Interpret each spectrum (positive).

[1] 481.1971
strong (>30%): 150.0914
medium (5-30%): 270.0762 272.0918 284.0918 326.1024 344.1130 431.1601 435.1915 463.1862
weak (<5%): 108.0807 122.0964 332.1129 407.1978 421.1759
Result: C26H29N2O7+; most likely C26H28N2O7 as [M+H]+. No structure assigned. (p = 0.88). Retention time: 8.3 min.
Annotated peaks: 122.0964 = C8H12N+ | 150.0914 = C9H12NO+ | 270.0762 = C15H12NO4+ | 272.0918 = C15H14NO4+ | 284.0918 = C16H14NO4+ | 326.1024 = C18H16NO5+ | 344.1130 = C18H18NO6+ | 407.1978 = C24H27N2O4+ | 421.1759 = C24H25N2O5+ | 431.1601 = C25H23N2O5+ | 435.1915 = C25H27N2O5+ | 463.1862 = C26H27N2O6+

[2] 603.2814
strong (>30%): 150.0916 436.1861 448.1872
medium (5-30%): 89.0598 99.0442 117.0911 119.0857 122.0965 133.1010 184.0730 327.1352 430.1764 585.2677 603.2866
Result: C33H39N4O7+; most likely C33H38N4O7 as [M+H]+. No structure assigned. Class: Tetrapyrroles and derivatives. (p = 0.92). Retention time: 8.6 min.
Possible structures for C33H38N4O7 [M+H]+ (probability): CCc1c(Cc2[nH]c3c(c2C)C(=O)CC3=C2N=C(C=C3NC(=O)C(C(O)CO)=C3C)C(C)C2CCC(=O)O)[nH]c(C=O)c1C (in silico) 0.15 | other 0.85
Annotated peaks: 99.0442 = C5H7O2+ | 117.0911 = C6H13O2+ | 119.0857 = C9H11+ | 122.0965 = C8H12N+ | 133.1010 = C10H13+ | 150.0916 = C9H12NO+ | 430.1764 = C25H24N3O4+ | 436.1861 = C24H26N3O5+ | 448.1872 = C25H26N3O5+ | 603.2866 = C33H39N4O7+ precursor

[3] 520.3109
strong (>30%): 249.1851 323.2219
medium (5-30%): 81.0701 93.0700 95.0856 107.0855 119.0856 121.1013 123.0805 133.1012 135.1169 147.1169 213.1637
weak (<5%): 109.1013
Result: C25H46NO10+; most likely C25H42O10 as [M+NH4]+. No structure assigned. (p = 0.99). Retention time: 8.7 min.
Annotated peaks: 81.0701 = C6H9+ | 93.0700 = C7H9+ | 95.0856 = C7H11+ | 107.0855 = C8H11+ | 109.1013 = C8H13+ | 119.0856 = C9H11+ | 121.1013 = C9H13+ | 123.0805 = C8H11O+ | 133.1012 = C10H13+ | 135.1169 = C10H15+ | 147.1169 = C11H15+ | 213.1637 = C16H21+ | 249.1851 = C16H25O2+ | 323.2219 = C19H31O4+

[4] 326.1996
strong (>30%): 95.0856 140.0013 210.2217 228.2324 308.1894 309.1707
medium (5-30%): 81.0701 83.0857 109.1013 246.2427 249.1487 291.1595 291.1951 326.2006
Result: C14H32NO5S+; most likely C14H31NO5S as [M+H]+. No structure assigned. (p = 0.95). Retention time: 8.8 min.
Possible structures for C14H31NO5S [M+H]+ (probability): CCCCCCCCCCCC(O)C(N)COS(=O)(=O)O (in silico) 0.14 | other 0.86
Annotated peaks: 81.0701 = C6H9+ | 83.0857 = C6H11+ | 95.0856 = C7H11+ | 109.1013 = C8H13+ | 140.0013 = C2H6NO4S+ | 228.2324 = C14H30NO+ | 246.2427 = C14H32NO2+ | 308.1894 = C14H30NO4S+ | 326.2006 = C14H32NO5S+ precursor

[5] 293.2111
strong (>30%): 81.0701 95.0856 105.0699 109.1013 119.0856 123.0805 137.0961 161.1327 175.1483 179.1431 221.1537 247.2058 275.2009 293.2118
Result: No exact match. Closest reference: Walleminone, C=C1CC(O)C(O)C(C)C(=O)CC2C1CC2(C)C ([M+H-H2O]+ 235.1693), shifted by +58.0419 (+C3H6O). Ion formula C18H29O3+. The link is tentative. Retention time: 8.8 min.
Annotated peaks: 81.0701 = C6H9+ | 95.0856 = C7H11+ | 105.0699 = C8H9+ | 109.1013 = C8H13+ | 119.0856 = C9H11+ | 123.0805 = C8H11O+ | 137.0961 = C9H13O+ | 161.1327 = C12H17+ | 175.1483 = C13H19+ | 179.1431 = C12H19O+ | 221.1537 = C14H21O2+ | 247.2058 = C17H27O+ | 275.2009 = C18H27O2+ | 293.2118 = C18H29O3+ precursor

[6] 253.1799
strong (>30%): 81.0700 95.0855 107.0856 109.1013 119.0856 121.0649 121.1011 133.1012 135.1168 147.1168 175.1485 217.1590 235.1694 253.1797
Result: Formula C15H24O3, ion [M+H]+. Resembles 7-methylidene-10-oxo-4-propan-2-ylundec-5-enoic acid (C(CC(C)=O)C(=C)C=CC(CCC(=O)O)C(C)C) but not peak for peak; possibly an isomer. Could also be ilicic acid (C=C(C(=O)O)C1CCC2(C)CCCC(C)(O)C2C1). Retention time: 8.9 min.
Annotated peaks: 81.0700 = C6H9+ | 95.0855 = C7H11+ | 107.0856 = C8H11+ | 109.1013 = C8H13+ | 119.0856 = C9H11+ | 121.0649 = C8H9O+ | 121.1011 = C9H13+ | 133.1012 = C10H13+ | 135.1168 = C10H15+ | 147.1168 = C11H15+ | 175.1485 = C13H19+ | 217.1590 = C15H21O+ | 235.1694 = C15H23O2+ | 253.1797 = C15H25O3+ precursor

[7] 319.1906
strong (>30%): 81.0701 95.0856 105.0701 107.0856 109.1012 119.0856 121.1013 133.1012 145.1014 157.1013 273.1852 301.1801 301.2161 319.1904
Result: Level 3: related to the [M+H-H2O]+ ion of 12,15-dihydroxy-7-methyl-8-oxabicyclo[11.3.0]hexadeca-2,10-dien-9-one, CC1CCCC=CC2CC(O)CC2C(O)C=CC(=O)O1, with +C3H4O (+56.0262 Da). That gives C19H27O4+. The scaffold is a hypothesis. Retention time: 9.1 min.
Annotated peaks: 81.0701 = C6H9+ | 95.0856 = C7H11+ | 105.0701 = C8H9+ | 107.0856 = C8H11+ | 109.1012 = C8H13+ | 119.0856 = C9H11+ | 121.1013 = C9H13+ | 133.1012 = C10H13+ | 145.1014 = C11H13+ | 157.1013 = C12H13+ | 273.1852 = C18H25O2+ | 301.1801 = C19H25O3+ | 319.1904 = C19H27O4+ precursor

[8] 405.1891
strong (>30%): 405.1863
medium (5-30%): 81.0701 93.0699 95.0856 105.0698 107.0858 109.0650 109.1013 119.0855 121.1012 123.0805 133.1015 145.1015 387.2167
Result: Ion C20H30NaO7+; neutral C20H30O7, RDBE 6; structure open. Retention time: 9.1 min.
Annotated peaks: 81.0701 = C6H9+ | 93.0699 = C7H9+ | 95.0856 = C7H11+ | 105.0698 = C8H9+ | 107.0858 = C8H11+ | 109.0650 = C7H9O+ | 109.1013 = C8H13+ | 119.0855 = C9H11+ | 121.1012 = C9H13+ | 123.0805 = C8H11O+ | 133.1015 = C10H13+ | 145.1015 = C11H13+ | 405.1863 = C20H30NaO7+ precursor

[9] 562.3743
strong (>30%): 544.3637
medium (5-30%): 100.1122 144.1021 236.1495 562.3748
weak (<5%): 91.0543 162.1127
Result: Composition C32H52NO7+; not identified further. (p = 0.99). Retention time: 9.2 min.
Annotated peaks: 100.1122 = C6H14N+ | 144.1021 = C7H14NO2+ | 162.1127 = C7H16NO3+ | 236.1495 = C10H22NO5+ | 544.3637 = C32H50NO6+ | 562.3748 = C32H52NO7+ precursor

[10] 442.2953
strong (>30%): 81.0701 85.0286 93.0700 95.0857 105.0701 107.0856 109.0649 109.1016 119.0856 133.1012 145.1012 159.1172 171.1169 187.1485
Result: Composition C27H40NO4+; not identified further. (p = 0.95). Retention time: 9.5 min.
Annotated peaks: 81.0701 = C6H9+ | 85.0286 = C4H5O2+ | 93.0700 = C7H9+ | 95.0857 = C7H11+ | 105.0701 = C8H9+ | 107.0856 = C8H11+ | 109.0649 = C7H9O+ | 109.1016 = C8H13+ | 119.0856 = C9H11+ | 133.1012 = C10H13+ | 145.1012 = C11H13+ | 159.1172 = C12H15+ | 171.1169 = C13H15+ | 187.1485 = C14H19+

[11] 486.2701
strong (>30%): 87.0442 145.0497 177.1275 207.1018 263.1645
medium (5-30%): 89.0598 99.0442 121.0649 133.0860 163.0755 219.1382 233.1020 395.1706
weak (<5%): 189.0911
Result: C24H40NO9+; most likely C24H36O9 as [M+NH4]+. No structure assigned. Class: Benzene and substituted derivatives. (p = 0.95). Retention time: 9.5 min.
Possible structures for C24H36O9 [M+NH4]+ (probability): Cc1cc(CCC(=O)OCCOCCOCCOC(=O)CCC(=O)O)cc(C(C)(C)C)c1O (in silico) 0.17 | other 0.83
Annotated peaks: 87.0442 = C4H7O2+ | 89.0598 = C4H9O2+ | 99.0442 = C5H7O2+ | 121.0649 = C8H9O+ | 133.0860 = C6H13O3+ | 145.0497 = C6H9O4+ | 163.0755 = C10H11O2+ | 177.1275 = C12H17O+ | 189.0911 = C12H13O2+ | 207.1018 = C12H15O3+ | 219.1382 = C14H19O2+ | 233.1020 = C10H17O6+ | 263.1645 = C16H23O3+

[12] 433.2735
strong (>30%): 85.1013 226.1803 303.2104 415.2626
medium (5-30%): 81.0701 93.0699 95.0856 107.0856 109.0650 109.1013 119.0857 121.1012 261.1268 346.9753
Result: C21H41N2O5S+; most likely C21H40N2O5S as [M+H]+. No structure assigned. (p = 0.97). Retention time: 9.6 min.
Annotated peaks: 81.0701 = C6H9+ | 85.1013 = C6H13+ | 93.0699 = C7H9+ | 95.0856 = C7H11+ | 107.0856 = C8H11+ | 109.0650 = C7H9O+ | 109.1013 = C8H13+ | 119.0857 = C9H11+ | 121.1012 = C9H13+ | 226.1803 = C13H24NO2+ | 261.1268 = C11H21N2O3S+ | 303.2104 = C15H31N2O2S+ | 415.2626 = C21H39N2O4S+

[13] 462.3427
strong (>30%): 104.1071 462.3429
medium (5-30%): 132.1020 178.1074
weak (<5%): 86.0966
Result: Composition C24H48NO7+; not identified further. (p = 0.90). Retention time: 9.7 min.
Annotated peaks: 104.1071 = C5H14NO+ | 132.1020 = C6H14NO2+ | 178.1074 = C7H16NO4+ | 462.3429 = C24H48NO7+ precursor

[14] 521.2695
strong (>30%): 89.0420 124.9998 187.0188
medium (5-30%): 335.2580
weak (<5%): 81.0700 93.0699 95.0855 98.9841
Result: Not annotated. Retention time: 9.8 min.

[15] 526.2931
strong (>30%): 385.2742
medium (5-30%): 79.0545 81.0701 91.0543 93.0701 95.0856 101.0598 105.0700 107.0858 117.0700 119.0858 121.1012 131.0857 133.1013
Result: lysophosphatidylethanolamine; LPE 22:6; C27H44NO7P; [M+H]+. Double-bond position and branching are not determined. Retention time: 10.0 min.
Annotated peaks: 79.0545 = C6H7+ | 81.0701 = C6H9+ | 91.0543 = C7H7+ | 93.0701 = C7H9+ | 95.0856 = C7H11+ | 101.0598 = C5H9O2+ | 105.0700 = C8H9+ | 107.0858 = C8H11+ | 117.0700 = C9H9+ | 119.0858 = C9H11+ | 121.1012 = C9H13+ | 131.0857 = C10H11+ | 133.1013 = C10H13+ | 385.2742 = C25H37O3+

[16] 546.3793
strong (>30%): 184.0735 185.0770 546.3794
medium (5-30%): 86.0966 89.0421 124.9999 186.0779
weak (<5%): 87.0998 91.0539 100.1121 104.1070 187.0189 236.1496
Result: Unknown. Retention time: 10.0 min.

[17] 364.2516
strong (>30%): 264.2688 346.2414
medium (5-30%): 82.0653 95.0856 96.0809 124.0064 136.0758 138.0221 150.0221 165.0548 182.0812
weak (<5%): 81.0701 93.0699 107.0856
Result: C18H38NO4S+; most likely C18H37NO4S as [M+H]+. No structure assigned. (p = 0.89). Retention time: 10.1 min.
Possible structures for C18H37NO4S [M+H]+ (probability): CCCCCCCCCCCCCC=CC(O)C(N)CS(=O)(=O)O (in silico) 0.20 | other 0.80
Annotated peaks: 81.0701 = C6H9+ | 82.0653 = C5H8N+ | 93.0699 = C7H9+ | 95.0856 = C7H11+ | 96.0809 = C6H10N+ | 107.0856 = C8H11+ | 124.0064 = C2H6NO3S+ | 136.0758 = C8H10NO+ | 138.0221 = C3H8NO3S+ | 150.0221 = C4H8NO3S+ | 264.2688 = C18H34N+ | 346.2414 = C18H36NO3S+

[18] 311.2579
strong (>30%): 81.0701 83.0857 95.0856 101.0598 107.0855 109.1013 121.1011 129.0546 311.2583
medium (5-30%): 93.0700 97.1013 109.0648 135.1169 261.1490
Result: Composition C19H35O3+; not identified further. (p = 1.00). Retention time: 10.2 min.
Possible structures for C19H34O3 [M+H]+ (probability): S-Methoprene, COC(C)(C)CCCC(C)CC=CC(C)=CC(=O)OC(C)C 0.12 | 5-(hydroxymethyl)-3-tetradecylideneoxolan-2-one, CCCCCCCCCCCCCC=C1CC(CO)OC1=O 0.04 | other 0.84
Annotated peaks: 81.0701 = C6H9+ | 83.0857 = C6H11+ | 93.0700 = C7H9+ | 95.0856 = C7H11+ | 97.1013 = C7H13+ | 101.0598 = C5H9O2+ | 107.0855 = C8H11+ | 109.0648 = C7H9O+ | 109.1013 = C8H13+ | 121.1011 = C9H13+ | 129.0546 = C6H9O3+ | 135.1169 = C10H15+ | 311.2583 = C19H35O3+ precursor

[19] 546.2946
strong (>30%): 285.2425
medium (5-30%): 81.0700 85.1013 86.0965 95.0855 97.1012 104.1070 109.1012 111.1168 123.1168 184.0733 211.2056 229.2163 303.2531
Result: Composition C23H48NO11S+; not identified further. Class: Glycerolipids. (p = 0.99). Retention time: 10.3 min.
Annotated peaks: 81.0700 = C6H9+ | 85.1013 = C6H13+ | 95.0855 = C7H11+ | 97.1012 = C7H13+ | 109.1012 = C8H13+ | 111.1168 = C8H15+ | 123.1168 = C9H15+ | 184.0733 = C9H12O4+• | 211.2056 = C14H27O+ | 229.2163 = C14H29O2+ | 285.2425 = C17H33O3+ | 303.2531 = C17H35O4+

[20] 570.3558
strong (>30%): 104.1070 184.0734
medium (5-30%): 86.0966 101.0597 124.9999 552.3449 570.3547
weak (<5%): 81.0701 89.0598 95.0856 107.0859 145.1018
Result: [M+H]+ of LPC 22:5, C30H52NO7P (rule-based lipid annotation). Retention time: 10.4 min.
Annotated peaks: 86.0966 = C5H12N+ | 101.0597 = C5H9O2+ | 104.1070 = C5H14NO+ | 124.9999 = C2H6O4P+ | 184.0734 = C5H15NO4P+ | 552.3449 = C30H51NO6P+ | 570.3547 = C30H53NO7P+ precursor

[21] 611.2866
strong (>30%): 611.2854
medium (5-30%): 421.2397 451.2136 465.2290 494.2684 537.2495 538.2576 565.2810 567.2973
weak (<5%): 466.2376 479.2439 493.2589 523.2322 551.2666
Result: C35H39N4O6+; most likely C35H38N4O6 as [M+H]+. No structure assigned. Class: Tetrapyrroles and derivatives. (p = 0.96). Retention time: 10.6 min.
Possible structures for C35H38N4O6 [M+H]+ (probability): CCC1=C(C)C2=NC1=CC1=NC(=C(CC(=O)OC)C3=NC(=CC4=NC(=C2)C(CC)=C4C)C(C)C3CCC(=O)O)C(C(=O)O)=C1C (in silico) 0.06 | CCC1c2cc3[nH]c4c(c3C)C(=O)C(C(=O)O)c4c3nc(cc4[nH]c(cc(n2)C1C)c(C(C)=O)c4C)C(C)C3CCC(=O)OC 0.06 | other 0.88
Annotated peaks: 421.2397 = C28H29N4+ | 451.2136 = C28H27N4O2+ | 465.2290 = C29H29N4O2+ | 466.2376 = C31H32NO3+ | 479.2439 = C30H31N4O2+ | 494.2684 = C33H36NO3+ | 537.2495 = C32H33N4O4+ | 551.2666 = C33H35N4O4+ | 565.2810 = C34H37N4O4+ | 567.2973 = C34H39N4O4+ | 611.2854 = C35H39N4O6+ precursor

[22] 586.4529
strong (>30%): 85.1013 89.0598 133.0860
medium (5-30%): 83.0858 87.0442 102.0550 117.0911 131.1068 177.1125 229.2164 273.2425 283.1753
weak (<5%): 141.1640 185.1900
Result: Composition C29H64NO10+; not identified further. Class: Organooxygen compounds. (p = 1.00). Retention time: 10.6 min.
Annotated peaks: 83.0858 = C6H11+ | 85.1013 = C6H13+ | 87.0442 = C4H7O2+ | 89.0598 = C4H9O2+ | 117.0911 = C6H13O2+ | 131.1068 = C7H15O2+ | 133.0860 = C6H13O3+ | 141.1640 = C10H21+ | 177.1125 = C8H17O4+ | 229.2164 = C14H29O2+ | 273.2425 = C16H33O3+ | 283.1753 = C12H27O7+

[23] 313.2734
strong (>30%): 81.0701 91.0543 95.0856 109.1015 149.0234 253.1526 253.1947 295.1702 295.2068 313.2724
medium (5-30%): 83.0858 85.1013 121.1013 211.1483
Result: Composition C19H37O3+; not identified further. (p = 0.93). Retention time: 10.6 min.
Annotated peaks: 81.0701 = C6H9+ | 83.0858 = C6H11+ | 85.1013 = C6H13+ | 91.0543 = C7H7+ | 95.0856 = C7H11+ | 109.1015 = C8H13+ | 121.1013 = C9H13+ | 313.2724 = C19H37O3+ precursor

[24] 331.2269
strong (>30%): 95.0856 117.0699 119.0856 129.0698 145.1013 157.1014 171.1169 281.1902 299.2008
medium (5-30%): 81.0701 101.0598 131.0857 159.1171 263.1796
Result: Composition C21H31O3+; not identified further. (p = 1.00). Retention time: 11.0 min.
Annotated peaks: 81.0701 = C6H9+ | 95.0856 = C7H11+ | 101.0598 = C5H9O2+ | 117.0699 = C9H9+ | 119.0856 = C9H11+ | 129.0698 = C10H9+ | 131.0857 = C10H11+ | 145.1013 = C11H13+ | 157.1014 = C12H13+ | 159.1171 = C12H15+ | 171.1169 = C13H15+ | 263.1796 = C20H23+ | 281.1902 = C20H25O+ | 299.2008 = C20H27O2+

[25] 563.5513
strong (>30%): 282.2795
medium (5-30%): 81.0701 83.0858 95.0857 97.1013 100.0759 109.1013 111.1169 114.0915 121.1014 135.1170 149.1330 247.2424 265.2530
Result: Composition C36H71N2O2+; not identified further. Class: Fatty Acyls. (p = 1.00). Retention time: 11.3 min.
Annotated peaks: 81.0701 = C6H9+ | 83.0858 = C6H11+ | 95.0857 = C7H11+ | 97.1013 = C7H13+ | 100.0759 = C5H10NO+ | 109.1013 = C8H13+ | 111.1169 = C8H15+ | 114.0915 = C6H12NO+ | 121.1014 = C9H13+ | 135.1170 = C10H15+ | 149.1330 = C11H17+ | 247.2424 = C18H31+ | 265.2530 = C18H33O+ | 282.2795 = C18H36NO+

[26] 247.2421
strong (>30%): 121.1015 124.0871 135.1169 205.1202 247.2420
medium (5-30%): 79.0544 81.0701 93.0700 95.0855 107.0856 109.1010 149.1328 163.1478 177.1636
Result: Composition C18H31+; not identified further. Possibly formed in the source. (p = 1.00). Retention time: 11.3 min.
Annotated peaks: 79.0544 = C6H7+ | 81.0701 = C6H9+ | 93.0700 = C7H9+ | 95.0855 = C7H11+ | 107.0856 = C8H11+ | 109.1010 = C8H13+ | 121.1015 = C9H13+ | 135.1169 = C10H15+ | 149.1328 = C11H17+ | 163.1478 = C12H19+ | 177.1636 = C13H21+ | 247.2420 = C18H31+ precursor

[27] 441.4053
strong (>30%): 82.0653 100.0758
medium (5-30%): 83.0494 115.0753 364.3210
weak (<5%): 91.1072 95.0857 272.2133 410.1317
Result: Tentative composition C26H53N2O3+. (p = 0.59). Retention time: 11.5 min.
Annotated peaks: 82.0653 = C5H8N+ | 83.0494 = C5H7O+ | 100.0758 = C5H10NO+ | 115.0753 = C6H11O2+ | 364.3210 = C23H42NO2+

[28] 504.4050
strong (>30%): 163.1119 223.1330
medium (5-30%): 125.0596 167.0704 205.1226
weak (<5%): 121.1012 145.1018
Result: Composition C31H54NO4+; not identified further. (p = 0.97). Retention time: 11.5 min.
Annotated peaks: 121.1012 = C9H13+ | 125.0596 = C7H9O2+ | 163.1119 = C11H15O+ | 167.0704 = C9H11O3+ | 205.1226 = C13H17O2+ | 223.1330 = C13H19O3+

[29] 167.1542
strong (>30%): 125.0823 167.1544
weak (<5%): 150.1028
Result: No confident match or formula. Retention time: 11.7 min.

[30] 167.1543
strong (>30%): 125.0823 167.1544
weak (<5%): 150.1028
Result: Unknown. Retention time: 11.8 min.

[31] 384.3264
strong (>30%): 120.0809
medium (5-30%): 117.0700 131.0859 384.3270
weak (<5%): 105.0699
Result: Composition C26H42NO+; not identified further. (p = 0.99). Retention time: 11.9 min.
Annotated peaks: 117.0700 = C9H9+ | 120.0809 = C8H10N+ | 131.0859 = C10H11+ | 384.3270 = C26H42NO+ precursor

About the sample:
Source given for the study: environmental samples
Acquired on: Q Exactive
Study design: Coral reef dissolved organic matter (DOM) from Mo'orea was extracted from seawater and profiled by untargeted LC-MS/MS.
Method: Q Exactive LC-MS/MS, PPL extract
Setting: coral reef, Mo'orea
Material: seawater DOM (PPL extract)
Title: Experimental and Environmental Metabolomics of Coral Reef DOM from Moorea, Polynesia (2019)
